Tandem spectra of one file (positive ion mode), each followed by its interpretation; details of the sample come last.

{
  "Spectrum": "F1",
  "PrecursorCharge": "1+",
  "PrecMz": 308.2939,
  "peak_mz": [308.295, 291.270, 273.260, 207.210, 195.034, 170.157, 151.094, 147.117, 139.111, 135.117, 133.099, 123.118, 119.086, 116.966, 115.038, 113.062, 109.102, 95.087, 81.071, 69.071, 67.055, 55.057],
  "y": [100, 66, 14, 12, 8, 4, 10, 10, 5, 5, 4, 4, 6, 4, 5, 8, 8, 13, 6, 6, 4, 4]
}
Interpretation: Ion formula C20H38NO+; adduct and structure open. Confidence 0.97. Elutes at 3.1 min.
Peak formulas, by exact mass: 308.295: precursor; 291.270: C20H35O+ loss of NH3; 273.260: C20H33+ loss of H2O + NH3; 147.117: C11H15+; 135.117: C10H15+; 119.086: C9H11+; 109.102: C8H13+; 81.071: C6H9+; 67.055: C5H7+

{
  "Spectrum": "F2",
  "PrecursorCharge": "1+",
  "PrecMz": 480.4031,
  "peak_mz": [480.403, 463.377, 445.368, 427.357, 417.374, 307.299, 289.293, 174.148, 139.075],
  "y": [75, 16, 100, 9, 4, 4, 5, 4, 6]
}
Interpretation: Ion formula C27H55NNaO4+; adduct and structure open. Likely class: Fatty Acyls. This ion alone may not settle the call. Confidence 0.97. Elutes at 5.2 min.
Peak formulas, by exact mass: 480.403: precursor; 463.377: C27H52NaO4+ loss of NH3; 139.075: C8H11O2+

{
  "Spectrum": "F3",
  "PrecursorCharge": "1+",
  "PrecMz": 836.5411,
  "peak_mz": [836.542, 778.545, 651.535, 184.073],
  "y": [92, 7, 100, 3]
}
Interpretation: PS 40:6, C46H78NO10P, [M+H]+; phosphatidylserine by its class-specific fragments. Elutes at 5.9 min.

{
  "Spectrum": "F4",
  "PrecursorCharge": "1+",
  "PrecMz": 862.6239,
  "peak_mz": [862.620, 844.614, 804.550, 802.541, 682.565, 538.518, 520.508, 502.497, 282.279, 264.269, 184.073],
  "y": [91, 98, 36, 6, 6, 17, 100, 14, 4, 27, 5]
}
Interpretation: Hex2Cer 18:1;O2/16:0, C46H87NO13, [M+H]+ (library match). (dihexosylceramide). Elutes at 5.9 min.
Peak formulas, by exact mass: 862.620: precursor; 804.550: C42H78NO13+ loss of C4H10; 682.565: C40H76NO7+; 538.518: C34H68NO3+; 520.508: C34H66NO2+; 502.497: C34H64NO+; 282.279: C18H36NO+; 264.269: C18H34N+

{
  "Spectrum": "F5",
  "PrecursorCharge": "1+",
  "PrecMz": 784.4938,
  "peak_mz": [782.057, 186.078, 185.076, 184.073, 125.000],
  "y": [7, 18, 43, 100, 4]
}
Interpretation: Precursor ion composition C45H71NO8P+; no structure assigned. Elutes at 6.4 min.
Peak formulas, by exact mass: 184.073: C5H15NO4P+

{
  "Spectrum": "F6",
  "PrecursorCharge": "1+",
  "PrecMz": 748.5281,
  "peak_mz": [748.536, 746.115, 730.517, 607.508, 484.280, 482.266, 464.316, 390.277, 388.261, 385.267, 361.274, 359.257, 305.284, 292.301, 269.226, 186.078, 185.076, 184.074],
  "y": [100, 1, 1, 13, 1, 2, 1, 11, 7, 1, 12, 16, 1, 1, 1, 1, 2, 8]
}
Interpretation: Formula C43H66FN7O3 ([M+H]+), rings plus double bonds: 14. No structure assigned. Elutes at 6.5 min.
Peak formulas, by exact mass: 748.536: precursor; 730.517: C43H65FN7O2+ loss of H2O; 482.266: C25H33FN7O2+

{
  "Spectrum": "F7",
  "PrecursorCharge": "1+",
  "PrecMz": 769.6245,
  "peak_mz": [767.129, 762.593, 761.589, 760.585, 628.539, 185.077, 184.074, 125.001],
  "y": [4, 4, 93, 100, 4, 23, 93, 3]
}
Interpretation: Precursor ion composition C44H86N2O6P+; no structure assigned. Elutes at 6.9 min.
Peak formulas, by exact mass: 184.074: C5H15NO4P+

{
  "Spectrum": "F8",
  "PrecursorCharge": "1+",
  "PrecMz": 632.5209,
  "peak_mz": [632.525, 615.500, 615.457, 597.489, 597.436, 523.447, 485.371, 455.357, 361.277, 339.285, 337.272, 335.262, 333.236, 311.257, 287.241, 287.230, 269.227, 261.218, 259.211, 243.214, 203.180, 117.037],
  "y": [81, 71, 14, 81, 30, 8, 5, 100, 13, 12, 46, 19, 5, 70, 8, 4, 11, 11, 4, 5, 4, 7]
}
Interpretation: [M+NH4]+ of DG 36:5, C39H66O5 (rule-based lipid annotation). Elutes at 7.1 min.
Peak formulas, by exact mass: 632.525: precursor; 615.500: C39H67O5+ loss of NH3; 597.489: C39H65O4+ loss of H2O + NH3; 337.272: C21H37O3+; 335.262: C24H33N+•; 311.257: C19H35O3+; 269.227: C20H29+; 203.180: C15H23+

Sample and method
Organism or sample type: Homo sapiens
Run details: material: fasted plasma; method: positive mode QTOF; clinical group: healthy control
Data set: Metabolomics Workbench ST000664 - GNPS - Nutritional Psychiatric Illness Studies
